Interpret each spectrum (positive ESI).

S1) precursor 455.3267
67.0545, 22 C5H7+ / 69.0701, 21 C5H9+ / 81.0700, 46 C6H9+ / 85.0649, 20 C5H9O+
89.0598, 21 / 93.0698, 28 C7H9+ / 95.0855, 49 C7H11+ / 105.0699, 22 C8H9+
107.0854, 28 C8H11+ / 109.1012, 36 C8H13+ / 119.0852, 32 C9H11+ / 121.1011, 36
133.1010, 26 C10H13+ / 135.1165, 24 C10H15+ / 137.0574, 25 / 145.1010, 23 C11H13+
147.1169, 22 C11H15+ / 149.0963, 40 C10H13O+ / 163.1231, 83 C10H15N2+ / 171.1379, 90 C10H19O2+
172.1414, 29 / 175.1480, 21 C13H19+ / 391.1421, 24 / 393.3270, 57 C27H41N2+ (CH2O3 lost)
419.3040, 23 C28H39N2O+ (2 H2O lost) / 437.3159, 330 C28H41N2O2+ (H2O lost) / 438.3186, 35 / 455.3247, 999 precursor
Composition C28H43N2O3+; not identified further. Estimated probability 1.00. Eluted at 5.3 min.

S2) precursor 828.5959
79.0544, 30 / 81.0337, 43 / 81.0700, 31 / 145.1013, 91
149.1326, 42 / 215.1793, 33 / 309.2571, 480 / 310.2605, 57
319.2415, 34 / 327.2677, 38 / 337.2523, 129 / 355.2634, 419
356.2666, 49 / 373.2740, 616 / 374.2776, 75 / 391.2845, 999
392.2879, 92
No annotation. Eluted at 5.4 min.

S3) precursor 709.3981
57.0703, 215 C4H9+ / 71.0858, 215 C5H11+ / 73.0287, 68 C3H5O2+ / 79.0544, 86 C6H7+
81.0336, 94 C5H5O+ / 81.0698, 96 C6H9+ / 85.1013, 211 C6H13+ / 87.0440, 78 C4H7O2+
89.0598, 699 C4H9O2+ / 93.0700, 87 C7H9+ / 95.0491, 76 C6H7O+ / 95.0856, 92 C7H11+
99.0441, 104 C5H7O2+ / 105.0697, 90 C8H9+ / 107.0856, 92 C8H11+ / 131.0854, 74 C10H11+
133.0859, 260 C6H13O3+ / 143.0340, 440 C6H7O4+ / 145.0495, 346 C6H9O4+ / 145.1010, 79 C11H13+
177.1124, 67 C8H17O4+ / 179.0013, 118 / 206.9960, 137 / 225.0066, 387
275.1095, 67 C10H20NaO7+ / 411.2507, 143 / 447.3492, 65 / 709.3983, 999 precursor
Ion C32H62NaO15+, likely [M+Na]+ of C32H62O15; structure open. Class: Carboxylic acids and derivatives. Another ion of the same compound would help confirm this. Estimated probability 0.93. Eluted at 5.3 min.

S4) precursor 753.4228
57.0704, 274 C4H9+ / 71.0858, 285 C5H11+ / 73.0651, 100 C4H9O+ / 79.0545, 158 C6H7+
81.0337, 215 C5H5O+ / 81.0702, 119 C6H9+ / 83.0493, 132 C5H7O+ / 85.1013, 383 C6H13+
87.0442, 100 C4H7O2+ / 89.0598, 999 C4H9O2+ / 91.0542, 130 C7H7+ / 93.0698, 125 C7H9+
95.0491, 137 C6H7O+ / 95.0855, 111 C7H11+ / 99.0441, 188 C5H7O2+ / 105.0699, 148 C8H9+
107.0858, 97 C8H11+ / 131.0858, 118 C10H11+ / 133.0860, 327 C6H13O3+ / 143.0340, 780 C6H7O4+
145.0496, 580 C6H9O4+ / 151.0759, 114 C9H11O2+ / 177.1124, 114 C8H17O4+ / 179.0011, 103
206.9960, 186 / 225.0065, 609 / 447.3470, 115 C26H48NaO4+ / 753.4240, 219 precursor
Ion C34H66NaO16+, likely [M+Na]+ of C34H66O16; structure open. Another ion of the same compound would help confirm this. Estimated probability 0.92. Eluted at 5.4 min.

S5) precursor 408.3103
67.0545, 162 C5H7+ / 81.0700, 408 C6H9+ / 91.0542, 155 C7H7+ / 93.0699, 276 C7H9+
95.0856, 429 C7H11+ / 105.0698, 224 C8H9+ / 107.0855, 271 C8H11+ / 109.1011, 222 C8H13+
119.0855, 288 C9H11+ / 121.1011, 258 / 123.1166, 139 C9H15+ / 130.0863, 254
133.1011, 268 C10H13+ / 135.1166, 200 C10H15+ / 145.1011, 242 C11H13+ / 147.1168, 521 C11H15+
149.1326, 181 C11H17+ / 159.1168, 156 C12H15+ / 161.1326, 228 C12H17+ / 171.1378, 999 C10H19O2+
327.2674, 259 C23H35O+ (CH7NO3 lost) / 337.2518, 144 C24H33O+ (H9NO3 lost) / 347.1833, 304 / 348.1864, 410
349.1616, 139 / 355.2631, 557 C24H35O2+ (2 H2O + NH3 lost) / 373.2737, 468 C24H37O3+ (H2O + NH3 lost) / 391.2869, 149
Composition C24H42NO4+; not identified further. Estimated probability 1.00. Eluted at 5.3 min.

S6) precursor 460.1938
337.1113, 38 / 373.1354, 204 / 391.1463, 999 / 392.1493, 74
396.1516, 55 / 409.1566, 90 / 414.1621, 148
No confident match or formula. Eluted at 5.3 min.

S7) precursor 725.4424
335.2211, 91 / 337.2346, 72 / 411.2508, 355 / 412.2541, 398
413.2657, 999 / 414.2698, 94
Not annotated. Eluted at 5.4 min.

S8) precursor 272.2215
57.0703, 121 C4H9+ / 69.0702, 168 C5H9+ / 81.0700, 165 C6H9+ / 83.0857, 156 C6H11+
93.0699, 107 C7H9+ / 95.0855, 380 C7H11+ / 107.0855, 240 C8H11+ / 109.1012, 538 C8H13+
111.0804, 90 C7H11O+ / 113.0597, 143 C6H9O2+ / 121.1011, 221 / 123.1167, 107 C9H15+
135.1168, 173 C10H15+ / 149.1325, 111 C11H17+ / 151.1115, 88 / 151.1481, 100 C11H19+
161.1325, 167 C12H17+ / 163.1482, 92 C12H19+ / 177.1636, 152 C13H21+ (C2H9NO3 lost) / 179.1432, 106 C12H19O+ (C3H11NO2 lost)
191.1794, 493 C14H23+ (CH7NO3 lost) / 195.1379, 109 C12H19O2+ (C3H11NO lost) / 219.1745, 276 C15H23O+ (2 H2O + NH3 lost) / 237.1850, 999 C15H25O2+ (H2O + NH3 lost)
241.1273, 406 / 243.1271, 148 / 255.1946, 243 C15H27O3+ (NH3 lost) / 269.1060, 90
Ion C15H30NO3+, likely [M+NH4]+ of C15H26O3; structure open. Estimated probability 0.95. Eluted at 5.1 min.

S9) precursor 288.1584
69.0702, 28 C5H9+ / 81.0700, 18 / 84.0808, 20 C5H10N+ tetrahydropyridinium (piperidine type) / 86.0965, 182 C5H12N+ (piece *N1CCCCC1)
95.0856, 24 / 98.0965, 19 C6H12N+ / 112.0756, 40 C6H10NO+ (piece *C(=O)N1CCCCC1) / 135.0441, 532 C8H7O2+ methylenedioxybenzyl or methoxybenzoyl
138.0914, 84 C8H12NO+ (piece *C=CC(=O)N1CCCCC1) / 153.1152, 21 / 161.0599, 41 C10H9O2+ / 203.0703, 17 C12H11O3+ (piece *C(=O)C=CCCc1ccc2c(c1)OCO2)
288.1590, 999 precursor
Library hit: Piperanine; C17H21NO3; [M+H]+; O=C(C=CCCc1ccc2c(c1)OCO2)N1CCCCC1. Eluted at 5.2 min.

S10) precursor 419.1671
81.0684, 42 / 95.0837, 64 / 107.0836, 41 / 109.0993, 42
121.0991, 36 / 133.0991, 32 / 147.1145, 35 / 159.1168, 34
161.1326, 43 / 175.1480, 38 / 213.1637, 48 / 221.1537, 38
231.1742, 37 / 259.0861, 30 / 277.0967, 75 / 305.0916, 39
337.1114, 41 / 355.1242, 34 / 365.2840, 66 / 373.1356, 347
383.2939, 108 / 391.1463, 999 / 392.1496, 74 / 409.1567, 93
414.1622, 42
Not annotated. Eluted at 5.3 min.

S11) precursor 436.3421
69.0338, 372 C4H5O+ / 79.0544, 169 C6H7+ / 81.0700, 171 C6H9+ / 93.0699, 90 C7H9+
95.0855, 427 C7H11+ / 105.0699, 151 C8H9+ / 107.0855, 105 C8H11+ / 109.1012, 147 C8H13+
113.0961, 117 C7H13O+ / 119.0855, 96 C9H11+ / 121.1011, 120 / 133.1011, 100 C10H13+
139.0500, 149 / 145.1012, 121 C11H13+ / 147.1168, 119 C11H15+ / 149.0962, 100 C10H13O+
159.1169, 111 C12H15+ / 187.1482, 91 C14H19+ / 213.1638, 198 C16H21+ / 231.1743, 189 C16H23O+
243.1225, 184 / 257.1897, 145 / 365.2840, 368 C26H37O+ (H9NO3 lost) / 383.2946, 999 C26H39O2+ (2 H2O + NH3 lost)
384.2980, 133 / 391.1461, 211 / 401.3051, 456 C26H41O3+ (H2O + NH3 lost) / 419.3161, 248 C26H43O4+ (NH3 lost)
Composition C26H46NO4+; not identified further. Estimated probability 1.00. Eluted at 5.2 min.

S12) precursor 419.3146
81.0700, 199 / 95.0855, 465 C7H11+ / 107.0855, 217 C8H11+ / 109.1012, 232 C8H13+
113.0960, 200 / 119.0855, 138 C9H11+ / 121.1012, 182 / 133.1011, 175 C10H13+
135.1168, 138 C10H15+ / 145.1012, 189 C11H13+ / 147.1168, 192 C11H15+ / 149.1326, 133 C11H17+
157.1012, 170 C12H13+ / 159.1168, 202 C12H15+ / 161.1324, 131 C12H17+ / 187.1482, 176 C14H19+
199.1481, 117 C15H19+ / 213.1638, 379 C16H21+ / 229.1587, 137 C16H21O+ / 231.1742, 264
239.1797, 149 / 241.1950, 140 C18H25+ / 257.1898, 232 C18H25O+ / 365.2840, 569 C26H37O+ (3 H2O lost)
383.2946, 999 C26H39O2+ (2 H2O lost) / 384.2978, 155 / 391.1464, 209 / 401.3048, 253 C26H41O3+ (H2O lost)
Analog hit: 3a,4b,7a-trihydroxy-5b-cholanoic acid | CC(CCC(=O)O)C1CCC2C3C(O)CC4C(O)C(O)CCC4(C)C3CCC12C | [M+H-H2O]+ | delta +28.0313 | +C2H4. Ion formula C26H43O4+. The link is tentative. Co-elutes with S11, which gives this ion as a fragment: possibly formed in the source. Eluted at 5.2 min.

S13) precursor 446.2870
81.0701, 18 C6H9+ / 93.0698, 14 C7H9+ / 95.0855, 25 C7H11+ / 107.0855, 15 C8H11+
109.1014, 14 C8H13+ / 119.0856, 10 C9H11+ / 121.1012, 15 / 125.0596, 12 C7H9O2+
133.1009, 13 C10H13+ / 135.1166, 17 C10H15+ / 145.1012, 16 C11H13+ / 147.1168, 27 C11H15+
149.0959, 23 C10H13O+ / 153.0546, 13 C8H9O3+ / 159.1171, 21 C12H15+ / 161.1327, 21 C12H17+
171.1386, 13 C10H19O2+ / 173.1326, 14 C13H17+ / 255.2106, 254 C19H27+ / 256.2141, 82
269.1901, 14 / 271.2051, 19 C19H27O+ / 273.2206, 19 C19H29O+ / 287.2000, 14 C19H27O2+
358.2352, 24 C20H33NNaO3+ (C4H8O2 lost) / 409.2747, 11 / 429.1183, 21 / 446.2878, 999 precursor
Composition C24H41NNaO5+; not identified further. Another ion of the same compound would help confirm this. Estimated probability 0.96. Eluted at 5.4 min.

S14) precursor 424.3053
67.0546, 191 C5H7+ / 71.0495, 131 C4H7O+ / 74.0239, 534 C2H4NO2+ / 79.0544, 177 C6H7+
81.0700, 347 C6H9+ / 91.0542, 129 C7H7+ / 93.0699, 328 C7H9+ / 95.0855, 351 C7H11+
105.0699, 170 C8H9+ / 107.0855, 279 C8H11+ / 109.1012, 177 C8H13+ / 119.0856, 228 C9H11+
121.1012, 349 / 130.0863, 999 C6H12NO2+ / 131.0851, 135 C10H11+ / 133.1011, 225 C10H13+
135.1168, 237 C10H15+ / 145.1012, 167 C11H13+ / 147.1169, 280 C11H15+ / 149.1326, 159 C11H17+
159.1169, 155 C12H15+ / 161.1326, 224 C12H17+ / 173.1325, 237 C13H17+ / 175.1482, 131 C13H19+
187.1481, 158 C14H19+ / 241.1950, 145 / 259.2054, 256 C18H27O+ / 277.2159, 211 C18H29O2+
Composition C24H42NO5+; not identified further. Estimated probability 0.98. Eluted at 5.4 min.

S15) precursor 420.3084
81.0700, 107 C6H9+ / 93.0699, 71 C7H9+ / 95.0855, 118 C7H11+ / 107.0855, 126 C8H11+
109.1012, 107 C8H13+ / 121.1012, 90 / 133.1011, 62 C10H13+ / 145.1012, 363 C11H13+
147.1168, 82 C11H15+ / 149.1326, 175 C11H17+ / 159.1169, 67 C12H15+ / 161.1326, 92 C12H17+
163.1484, 77 C12H19+ / 187.1481, 68 C14H19+ / 199.1479, 79 C15H19+ / 201.1641, 75 C15H21+
213.1640, 77 C16H21+ / 215.1797, 99 C16H23+ / 223.1695, 70 C14H23O2+ / 309.2570, 999 C23H33+
310.2605, 99 / 319.2416, 77 C24H31+ / 337.2524, 247 C24H33O+ (CH9NO3 lost) / 355.2634, 718 C24H35O2+ (CH7NO2 lost)
356.2671, 70 / 373.2740, 699 C24H37O3+ (CH5NO lost) / 374.2771, 64 / 391.2845, 150 C24H39O4+ (CH3N lost)
Composition C25H42NO4+; not identified further. Estimated probability 1.00. Eluted at 5.4 min.

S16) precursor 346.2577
67.0545, 198 C5H7+ / 69.0702, 129 C5H9+ / 81.0700, 480 C6H9+ / 83.0856, 151 C6H11+
93.0699, 147 C7H9+ / 95.0855, 498 C7H11+ / 97.1012, 122 C7H13+ / 107.0855, 148 C8H11+
109.1012, 374 C8H13+ / 121.1012, 192 / 123.1168, 208 C9H15+ / 133.1012, 159 C10H13+
135.1167, 228 C10H15+ / 139.0753, 152 C8H11O2+ / 147.1168, 132 C11H15+ / 151.1118, 143 C10H15O+
165.1274, 120 C11H17O+ / 224.1503, 240 C9H22NO5+ / 229.1950, 186 C17H25+ / 233.1553, 128
247.2056, 228 C17H27O+ (CH9NO4 lost) / 255.1500, 119 / 264.1558, 233 / 265.2159, 999 C17H29O2+ (CH7NO3 lost)
273.1605, 142 / 275.2002, 487 C18H27O2+ (H9NO3 lost) / 293.2106, 923 C18H29O3+ (2 H2O + NH3 lost) / 311.2209, 426 C18H31O4+ (H2O + NH3 lost)
Composition C18H36NO5+; not identified further. Estimated probability 1.00. Eluted at 5.2 min.

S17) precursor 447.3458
58.0656, 992 / 81.0700, 275 C6H9+ / 93.0699, 183 C7H9+ / 95.0855, 414 C7H11+
105.0699, 135 C8H9+ / 107.0855, 246 C8H11+ / 109.0648, 232 C7H9O+ / 109.1013, 214 C8H13+
119.0855, 173 C9H11+ / 121.1011, 244 / 133.0649, 222 C9H9O+ / 133.1012, 203 C10H13+
135.1169, 171 C10H15+ / 145.1014, 213 C11H13+ / 147.1169, 246 C11H15+ / 149.0960, 150 C10H13O+
151.0753, 321 C9H11O2+ / 159.1169, 199 C12H15+ / 161.1325, 283 C12H17+ / 191.1067, 154 C12H15O2+
191.1431, 185 C13H19O+ / 253.1949, 481 / 269.1894, 215 / 271.2054, 999 C19H27O+
287.2006, 149 C19H27O2+ / 289.2158, 309 C19H29O2+ / 411.2884, 229 / 429.2979, 219
Composition C28H47O4+; not identified further. Estimated probability 0.91. Eluted at 5.4 min.

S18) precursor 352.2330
57.0703, 32 / 103.0390, 32 / 138.1277, 44 / 155.0316, 37
171.1380, 999 C10H19O2+ / 172.1414, 43
Ion C16H34NO7+, likely [M+NH4]+ of C16H30O7; structure open. Estimated probability 0.95. Eluted at 5.2 min.
Ranked candidates for C16H30O7 [M+NH4]+: 2-[2-[2-(2-octanoyloxyethoxy)ethoxy]ethoxy]acetic acid, CCCCCCCC(=O)OCCOCCOCCOCC(=O)O: 49%; not listed: 51%

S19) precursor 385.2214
67.0545, 74 / 69.0702, 50 / 79.0544, 74 C6H7+ / 81.0700, 165 C6H9+
85.0649, 104 / 91.0542, 185 C7H7+ / 93.0699, 127 C7H9+ / 95.0855, 159 C7H11+
105.0699, 347 C8H9+ / 107.0855, 133 C8H11+ / 109.1012, 57 C8H13+ / 117.0698, 59 C9H9+
119.0855, 271 C9H11+ / 121.1011, 109 / 131.0855, 225 C10H11+ / 133.1011, 92 C10H13+
135.1168, 93 C10H15+ / 145.1012, 385 C11H13+ / 147.1168, 999 C11H15+ / 148.1199, 52
149.0963, 54 C10H13O+ / 159.1169, 126 C12H15+ / 161.1325, 79 C12H17+ / 163.1482, 99 C12H19+
187.1481, 412 C14H19+ / 205.1588, 162 C14H21O+ / 265.1789, 52 / 367.2999, 64
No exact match. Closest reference: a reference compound, CC(=O)CCC1=C(C)C(OC2OC(CO)C(O)C(O)C2O)C(O)CC1(C)C ([M+H-H2O]+ 371.2064), shifted by +14.0157 (+CH2). Ion formula C20H33O7+. Treat the relationship as a lead only. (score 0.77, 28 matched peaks). Eluted at 5.2 min.

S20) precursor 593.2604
146.0601, 141 C9H8NO+ / 182.1542, 42 C11H20NO+ / 203.0815, 103 C11H11N2O2+ / 210.1488, 33
308.1251, 999 C17H19NNaO3+ / 309.1283, 70
Composition C34H38N2NaO6+; not identified further. Estimated probability 0.96. Eluted at 5.3 min.

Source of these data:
Organism or sample type: Homo sapiens
Instrument: Q Exactive
Study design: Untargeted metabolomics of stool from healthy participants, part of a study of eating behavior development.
Extract: ethanol-water (9:1)
Material: stool
Method: C18 RP-UHPLC, Q Exactive, positive mode
Clinical group: healthy
Project: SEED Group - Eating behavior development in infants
Keywords: Metabolomics
MassIVE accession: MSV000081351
